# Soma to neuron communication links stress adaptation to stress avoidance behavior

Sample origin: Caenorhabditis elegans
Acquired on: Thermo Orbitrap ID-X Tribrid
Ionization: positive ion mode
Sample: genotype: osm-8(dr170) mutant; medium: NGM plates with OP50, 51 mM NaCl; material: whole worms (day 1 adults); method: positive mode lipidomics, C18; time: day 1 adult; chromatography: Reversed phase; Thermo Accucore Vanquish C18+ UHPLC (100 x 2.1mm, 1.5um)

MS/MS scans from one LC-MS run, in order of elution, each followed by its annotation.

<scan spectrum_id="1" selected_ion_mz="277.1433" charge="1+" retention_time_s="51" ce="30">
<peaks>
<peak mz="55.054" intensity="64" annotation="C4H7+"/>
<peak mz="133.064" intensity="51" annotation="C9H9O+"/>
<peak mz="149.023" intensity="999" annotation="C8H5O3+"/>
<peak mz="217.095" intensity="63"/>
<peak mz="225.970" intensity="46"/>
<peak mz="255.787" intensity="45"/>
<peak mz="277.143" intensity="126" annotation="C16H21O4+ precursor"/>
</peaks>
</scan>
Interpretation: The ion is C16H21O4+.

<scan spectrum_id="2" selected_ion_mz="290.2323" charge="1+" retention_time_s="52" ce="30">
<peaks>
<peak mz="100.077" intensity="333"/>
<peak mz="101.060" intensity="309" annotation="C5H9O2+"/>
<peak mz="106.086" intensity="665" annotation="C4H12NO2+"/>
<peak mz="123.117" intensity="372" annotation="C9H15+"/>
<peak mz="127.075" intensity="369" annotation="C7H11O2+"/>
<peak mz="127.840" intensity="341"/>
<peak mz="139.928" intensity="323"/>
<peak mz="148.097" intensity="999" annotation="C6H14NO3+"/>
<peak mz="159.065" intensity="389" annotation="C7H11O4+"/>
<peak mz="169.086" intensity="922"/>
<peak mz="177.164" intensity="447" annotation="C13H21+"/>
<peak mz="227.127" intensity="502"/>
</peaks>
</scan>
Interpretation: The ion is C15H32NO4+. This ion alone may not settle the call.

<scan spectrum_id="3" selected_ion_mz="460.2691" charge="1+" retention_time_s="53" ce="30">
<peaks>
<peak mz="119.085" intensity="999" annotation="C9H11+"/>
<peak mz="123.116" intensity="37"/>
<peak mz="129.055" intensity="48" annotation="C6H9O3+"/>
<peak mz="135.080" intensity="291" annotation="C9H11O+"/>
<peak mz="147.065" intensity="34"/>
<peak mz="216.123" intensity="84" annotation="C10H18NO4+"/>
<peak mz="246.134" intensity="87" annotation="C11H20NO5+"/>
<peak mz="281.138" intensity="42" annotation="C15H21O5+"/>
<peak mz="415.211" intensity="38"/>
</peaks>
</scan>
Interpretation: Formula only (level 4): ion C26H38NO6+; adduct uncertain.

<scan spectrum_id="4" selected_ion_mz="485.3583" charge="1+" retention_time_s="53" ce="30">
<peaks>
<peak mz="53.929" intensity="53"/>
<peak mz="55.018" intensity="32" annotation="C3H3O+"/>
<peak mz="72.080" intensity="20" annotation="C4H10N+"/>
<peak mz="99.044" intensity="21" annotation="C5H7O2+"/>
<peak mz="102.091" intensity="404" annotation="C5H12NO+"/>
<peak mz="123.117" intensity="40" annotation="C9H15+"/>
<peak mz="145.109" intensity="18"/>
<peak mz="184.169" intensity="382" annotation="C11H22NO+"/>
<peak mz="202.107" intensity="18" annotation="C9H16NO4+"/>
<peak mz="216.123" intensity="61" annotation="C10H18NO4+"/>
<peak mz="225.112" intensity="69" annotation="C12H17O4+"/>
<peak mz="226.116" intensity="43"/>
<peak mz="302.197" intensity="104" annotation="C15H28NO5+"/>
<peak mz="345.242" intensity="16"/>
<peak mz="349.934" intensity="17"/>
<peak mz="385.270" intensity="48" annotation="C20H37N2O5+"/>
<peak mz="396.211" intensity="22"/>
<peak mz="437.760" intensity="17"/>
<peak mz="485.359" intensity="999" annotation="C26H49N2O6+ precursor"/>
</peaks>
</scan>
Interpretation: Ion formula probably C26H49N2O6+.

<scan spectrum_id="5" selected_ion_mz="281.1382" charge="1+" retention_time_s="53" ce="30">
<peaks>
<peak mz="57.033" intensity="115" annotation="C3H5O+"/>
<peak mz="59.049" intensity="42" annotation="C3H7O+"/>
<peak mz="61.029" intensity="66" annotation="C2H5O2+"/>
<peak mz="69.033" intensity="257" annotation="C4H5O+"/>
<peak mz="74.065" intensity="36"/>
<peak mz="81.033" intensity="55" annotation="C5H5O+"/>
<peak mz="83.049" intensity="87" annotation="C5H7O+"/>
<peak mz="85.029" intensity="100" annotation="C4H5O2+"/>
<peak mz="91.039" intensity="57" annotation="C3H7O3+"/>
<peak mz="104.992" intensity="91"/>
<peak mz="107.086" intensity="240" annotation="C8H11+"/>
<peak mz="109.065" intensity="41" annotation="C7H9O+"/>
<peak mz="109.101" intensity="40" annotation="C8H13+"/>
<peak mz="111.044" intensity="76" annotation="C6H7O2+"/>
<peak mz="113.060" intensity="39"/>
<peak mz="119.086" intensity="62" annotation="C9H11+"/>
<peak mz="129.055" intensity="121" annotation="C6H9O3+"/>
<peak mz="133.101" intensity="41" annotation="C10H13+"/>
<peak mz="135.080" intensity="999" annotation="C9H11O+"/>
<peak mz="147.065" intensity="59" annotation="C6H11O4+"/>
<peak mz="179.027" intensity="67"/>
<peak mz="281.138" intensity="47" annotation="C15H21O5+ precursor"/>
</peaks>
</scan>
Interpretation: The ion is C15H21O5+.
Ranked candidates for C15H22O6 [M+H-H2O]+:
- Cc1ccc(C2OC(CO)C(O)C(C(O)CO)O2)cc1C (0.27)
- Cc1ccc(C2OCC(O)C(C(O)C(O)CO)O2)cc1C (0.09)
- Cc1ccc(C2OCC(O)C(C(O)C(O)CO)O2)c(C)c1 (0.07)
- not listed (0.57)

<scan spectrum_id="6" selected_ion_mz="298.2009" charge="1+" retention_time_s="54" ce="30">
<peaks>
<peak mz="102.091" intensity="999" annotation="C5H12NO+"/>
<peak mz="113.061" intensity="150"/>
<peak mz="119.085" intensity="134" annotation="C9H11+"/>
<peak mz="123.081" intensity="186" annotation="C8H11O+"/>
<peak mz="123.117" intensity="652" annotation="C9H15+"/>
<peak mz="125.096" intensity="165" annotation="C8H13O+"/>
<peak mz="159.066" intensity="249"/>
<peak mz="162.000" intensity="153"/>
<peak mz="166.970" intensity="159"/>
<peak mz="193.138" intensity="701"/>
<peak mz="202.107" intensity="229" annotation="C9H16NO4+ (loss of C7H12)"/>
<peak mz="214.781" intensity="193"/>
<peak mz="216.123" intensity="723" annotation="C10H18NO4+ (loss of C6H10)"/>
</peaks>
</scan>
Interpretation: The ion is C16H28NO4+. This ion alone may not settle the call.

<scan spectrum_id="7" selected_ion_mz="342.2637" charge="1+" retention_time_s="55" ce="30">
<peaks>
<peak mz="69.070" intensity="363" annotation="C5H9+"/>
<peak mz="70.073" intensity="111"/>
<peak mz="83.085" intensity="226" annotation="C6H11+"/>
<peak mz="88.112" intensity="166" annotation="C5H14N+"/>
<peak mz="97.101" intensity="161" annotation="C7H13+"/>
<peak mz="99.044" intensity="112" annotation="C5H7O2+"/>
<peak mz="111.117" intensity="223" annotation="C8H15+"/>
<peak mz="125.132" intensity="125" annotation="C9H17+"/>
<peak mz="159.066" intensity="999" annotation="C7H11O4+"/>
<peak mz="160.069" intensity="664"/>
<peak mz="176.092" intensity="329" annotation="C7H14NO4+"/>
<peak mz="177.095" intensity="182"/>
<peak mz="210.222" intensity="277" annotation="C14H28N+"/>
<peak mz="211.225" intensity="593"/>
<peak mz="342.263" intensity="545" annotation="C19H36NO4+ precursor"/>
</peaks>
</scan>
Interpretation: The ion is C19H36NO4+.

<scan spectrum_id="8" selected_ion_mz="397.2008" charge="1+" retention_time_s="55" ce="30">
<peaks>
<peak mz="119.085" intensity="999" annotation="C9H11+"/>
<peak mz="397.199" intensity="49" annotation="C24H29O5+ precursor"/>
</peaks>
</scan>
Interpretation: The ion is C24H29O5+.
Ranked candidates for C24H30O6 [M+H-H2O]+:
- Dimethyldibenzylidene sorbitol, Cc1ccc(C2OC3COC(c4ccc(C)c(C)c4)OC3C(C(O)CO)O2)cc1C (0.21)
- Cc1ccc(C)c(C2OC3COC(c4cc(C)ccc4C)OC3C(C(O)CO)O2)c1 (0.07)
- not listed (0.72)

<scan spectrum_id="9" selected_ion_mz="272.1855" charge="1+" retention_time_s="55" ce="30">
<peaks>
<peak mz="58.065" intensity="475" annotation="C3H8N+"/>
<peak mz="69.070" intensity="131" annotation="C5H9+"/>
<peak mz="88.031" intensity="115" annotation="C7H4+•"/>
<peak mz="88.075" intensity="402" annotation="C4H10NO+"/>
<peak mz="106.086" intensity="146" annotation="C4H12NO2+"/>
<peak mz="111.044" intensity="191" annotation="C6H7O2+"/>
<peak mz="115.075" intensity="219" annotation="C6H11O2+"/>
<peak mz="116.017" intensity="100"/>
<peak mz="123.117" intensity="406" annotation="C9H15+"/>
<peak mz="164.981" intensity="111"/>
<peak mz="166.159" intensity="252" annotation="C11H20N+"/>
<peak mz="167.107" intensity="259" annotation="C10H15O2+"/>
<peak mz="172.133" intensity="537" annotation="C9H18NO2+"/>
<peak mz="178.159" intensity="136" annotation="C12H20N+ (loss of C2H6O4)"/>
<peak mz="195.138" intensity="150" annotation="C12H19O2+ (loss of C2H7NO2)"/>
<peak mz="207.063" intensity="112"/>
<peak mz="237.184" intensity="137"/>
<peak mz="254.211" intensity="133"/>
<peak mz="272.186" intensity="999" annotation="C14H26NO4+ precursor"/>
</peaks>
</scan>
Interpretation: The ion is C14H26NO4+.

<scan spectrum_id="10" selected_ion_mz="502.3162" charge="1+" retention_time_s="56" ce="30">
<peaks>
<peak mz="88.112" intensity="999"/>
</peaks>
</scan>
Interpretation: Precursor ion composition C29H44NO6+; no structure assigned.

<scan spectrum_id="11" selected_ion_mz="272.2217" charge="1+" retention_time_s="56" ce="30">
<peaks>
<peak mz="58.065" intensity="249"/>
<peak mz="69.070" intensity="62" annotation="C5H9+"/>
<peak mz="88.076" intensity="200"/>
<peak mz="102.091" intensity="75"/>
<peak mz="106.087" intensity="67"/>
<peak mz="121.102" intensity="67" annotation="C9H13+"/>
<peak mz="123.081" intensity="65" annotation="C8H11O+"/>
<peak mz="123.117" intensity="228" annotation="C9H15+"/>
<peak mz="127.112" intensity="169" annotation="C8H15O+"/>
<peak mz="132.102" intensity="79"/>
<peak mz="135.116" intensity="65" annotation="C10H15+"/>
<peak mz="166.159" intensity="95" annotation="C11H20N+"/>
<peak mz="167.107" intensity="169"/>
<peak mz="172.133" intensity="226" annotation="C9H18NO2+"/>
<peak mz="196.169" intensity="72" annotation="C12H22NO+ (loss of C3H8O2)"/>
<peak mz="219.174" intensity="70" annotation="C15H23O+ (loss of 2 H2O + NH3)"/>
<peak mz="237.185" intensity="73" annotation="C15H25O2+ (loss of H2O + NH3)"/>
<peak mz="238.855" intensity="67"/>
<peak mz="254.208" intensity="90"/>
<peak mz="255.124" intensity="110"/>
<peak mz="255.157" intensity="85"/>
<peak mz="272.222" intensity="999" annotation="C15H30NO3+ precursor"/>
</peaks>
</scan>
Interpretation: The ion is C15H30NO3+.

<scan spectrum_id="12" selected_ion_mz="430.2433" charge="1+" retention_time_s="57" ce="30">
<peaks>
<peak mz="115.039" intensity="46" annotation="C5H7O3+"/>
<peak mz="123.117" intensity="209" annotation="C9H15+"/>
<peak mz="159.065" intensity="93" annotation="C7H11O4+"/>
<peak mz="176.091" intensity="52" annotation="C7H14NO4+"/>
<peak mz="216.123" intensity="999" annotation="C10H18NO4+"/>
<peak mz="242.138" intensity="50" annotation="C12H20NO4+"/>
<peak mz="430.243" intensity="252" annotation="C21H36NO8+ precursor"/>
</peaks>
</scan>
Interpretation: The ion is C21H36NO8+.

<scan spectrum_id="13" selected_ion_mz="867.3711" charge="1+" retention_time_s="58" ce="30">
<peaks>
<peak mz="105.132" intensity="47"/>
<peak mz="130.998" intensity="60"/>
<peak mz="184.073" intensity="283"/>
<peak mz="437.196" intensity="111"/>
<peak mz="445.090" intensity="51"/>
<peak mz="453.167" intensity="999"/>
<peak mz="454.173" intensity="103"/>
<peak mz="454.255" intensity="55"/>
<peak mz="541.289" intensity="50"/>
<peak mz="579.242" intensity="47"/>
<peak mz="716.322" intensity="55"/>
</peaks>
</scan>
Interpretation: Unassigned.

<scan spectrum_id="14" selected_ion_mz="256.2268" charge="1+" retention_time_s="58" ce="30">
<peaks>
<peak mz="64.952" intensity="150"/>
<peak mz="69.070" intensity="228" annotation="C5H9+"/>
<peak mz="95.085" intensity="181" annotation="C7H11+"/>
<peak mz="102.091" intensity="354"/>
<peak mz="109.065" intensity="172" annotation="C7H9O+"/>
<peak mz="109.101" intensity="346" annotation="C8H13+"/>
<peak mz="111.080" intensity="248" annotation="C7H11O+"/>
<peak mz="111.116" intensity="151" annotation="C8H15+"/>
<peak mz="113.096" intensity="165" annotation="C7H13O+"/>
<peak mz="123.117" intensity="330" annotation="C9H15+"/>
<peak mz="127.112" intensity="173" annotation="C8H15O+"/>
<peak mz="153.126" intensity="138" annotation="C10H17O+"/>
<peak mz="171.137" intensity="185" annotation="C10H19O2+ (loss of C5H11N)"/>
<peak mz="194.191" intensity="390" annotation="C13H24N+ (loss of C2H6O2)"/>
<peak mz="238.217" intensity="295" annotation="C15H28NO+ (loss of H2O)"/>
<peak mz="239.127" intensity="136"/>
<peak mz="256.227" intensity="999" annotation="C15H30NO2+ precursor"/>
</peaks>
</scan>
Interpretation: The ion is C15H30NO2+.

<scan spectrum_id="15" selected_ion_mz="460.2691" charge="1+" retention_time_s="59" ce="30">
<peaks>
<peak mz="119.085" intensity="999" annotation="C9H11+"/>
<peak mz="129.054" intensity="41" annotation="C6H9O3+"/>
<peak mz="135.080" intensity="294" annotation="C9H11O+"/>
<peak mz="147.065" intensity="35"/>
<peak mz="281.138" intensity="33"/>
<peak mz="415.211" intensity="40" annotation="C24H31O6+ (loss of C2H7N)"/>
</peaks>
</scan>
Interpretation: Precursor ion composition C26H38NO6+; no structure assigned.

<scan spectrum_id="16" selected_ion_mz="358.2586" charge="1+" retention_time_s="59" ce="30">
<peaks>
<peak mz="85.065" intensity="27"/>
<peak mz="88.112" intensity="33" annotation="C5H14N+"/>
<peak mz="101.023" intensity="33" annotation="C4H5O3+"/>
<peak mz="102.091" intensity="53" annotation="C5H12NO+"/>
<peak mz="123.117" intensity="47" annotation="C9H15+"/>
<peak mz="144.101" intensity="30"/>
<peak mz="184.169" intensity="32"/>
<peak mz="201.112" intensity="62" annotation="C10H17O4+"/>
<peak mz="218.138" intensity="209" annotation="C10H20NO4+"/>
<peak mz="258.170" intensity="809" annotation="C13H24NO4+"/>
<peak mz="358.259" intensity="999" annotation="C19H36NO5+ precursor"/>
</peaks>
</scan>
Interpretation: The ion is C19H36NO5+. Likely class: Fatty Acyls.

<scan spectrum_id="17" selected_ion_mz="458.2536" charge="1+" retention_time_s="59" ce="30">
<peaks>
<peak mz="119.085" intensity="999" annotation="C9H11+"/>
<peak mz="129.054" intensity="49" annotation="C6H9O3+"/>
<peak mz="135.080" intensity="353" annotation="C9H11O+"/>
<peak mz="147.064" intensity="40" annotation="C6H11O4+"/>
</peaks>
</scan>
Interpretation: Level 4: C26H36NO6+.

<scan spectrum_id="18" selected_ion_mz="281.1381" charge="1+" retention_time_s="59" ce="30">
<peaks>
<peak mz="57.033" intensity="122" annotation="C3H5O+"/>
<peak mz="61.029" intensity="36"/>
<peak mz="69.033" intensity="231" annotation="C4H5O+"/>
<peak mz="81.033" intensity="52" annotation="C5H5O+"/>
<peak mz="83.049" intensity="109" annotation="C5H7O+"/>
<peak mz="85.028" intensity="77" annotation="C4H5O2+"/>
<peak mz="87.044" intensity="35"/>
<peak mz="91.039" intensity="95" annotation="C3H7O3+"/>
<peak mz="99.044" intensity="37"/>
<peak mz="103.039" intensity="41" annotation="C4H7O3+"/>
<peak mz="104.993" intensity="72"/>
<peak mz="107.085" intensity="213" annotation="C8H11+"/>
<peak mz="111.044" intensity="132" annotation="C6H7O2+"/>
<peak mz="119.086" intensity="84" annotation="C9H11+"/>
<peak mz="129.054" intensity="137" annotation="C6H9O3+"/>
<peak mz="135.080" intensity="999" annotation="C9H11O+"/>
<peak mz="147.065" intensity="70" annotation="C6H11O4+"/>
<peak mz="149.024" intensity="34"/>
<peak mz="281.137" intensity="37" annotation="C15H21O5+ precursor"/>
</peaks>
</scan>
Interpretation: The ion is C15H21O5+.
Ranked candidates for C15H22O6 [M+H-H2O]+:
- Cc1ccc(C2OC(CO)C(O)C(C(O)CO)O2)cc1C (0.27)
- Cc1ccc(C2OCC(O)C(C(O)C(O)CO)O2)cc1C (0.09)
- Cc1ccc(C2OCC(O)C(C(O)C(O)CO)O2)c(C)c1 (0.07)
- not listed (0.57)

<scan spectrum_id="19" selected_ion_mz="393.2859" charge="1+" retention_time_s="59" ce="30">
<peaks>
<peak mz="376.259" intensity="999" annotation="C21H34N3O3+ (loss of NH3)"/>
<peak mz="377.262" intensity="75"/>
</peaks>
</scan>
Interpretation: The ion is C21H37N4O3+.

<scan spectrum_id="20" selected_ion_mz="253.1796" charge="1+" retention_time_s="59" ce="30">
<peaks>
<peak mz="83.049" intensity="851" annotation="C5H7O+"/>
<peak mz="95.085" intensity="999" annotation="C7H11+"/>
<peak mz="109.101" intensity="504" annotation="C8H13+"/>
<peak mz="111.044" intensity="640" annotation="C6H7O2+"/>
<peak mz="111.081" intensity="463" annotation="C7H11O+"/>
<peak mz="113.060" intensity="452" annotation="C6H9O2+"/>
<peak mz="119.086" intensity="575" annotation="C9H11+"/>
<peak mz="121.101" intensity="536" annotation="C9H13+"/>
<peak mz="123.080" intensity="463" annotation="C8H11O+"/>
<peak mz="123.117" intensity="451" annotation="C9H15+"/>
<peak mz="125.095" intensity="424" annotation="C8H13O+"/>
<peak mz="127.075" intensity="468" annotation="C7H11O2+"/>
<peak mz="135.117" intensity="703" annotation="C10H15+"/>
<peak mz="139.111" intensity="484" annotation="C9H15O+"/>
<peak mz="149.132" intensity="533" annotation="C11H17+"/>
<peak mz="160.025" intensity="331"/>
<peak mz="167.107" intensity="495" annotation="C10H15O2+ (loss of C5H10O)"/>
<peak mz="177.128" intensity="507"/>
<peak mz="193.160" intensity="398"/>
<peak mz="217.159" intensity="385" annotation="C15H21O+ (loss of 2 H2O)"/>
<peak mz="235.168" intensity="719" annotation="C15H23O2+ (loss of H2O)"/>
<peak mz="253.180" intensity="650" annotation="C15H25O3+ precursor"/>
</peaks>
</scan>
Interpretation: The ion is C15H25O3+.
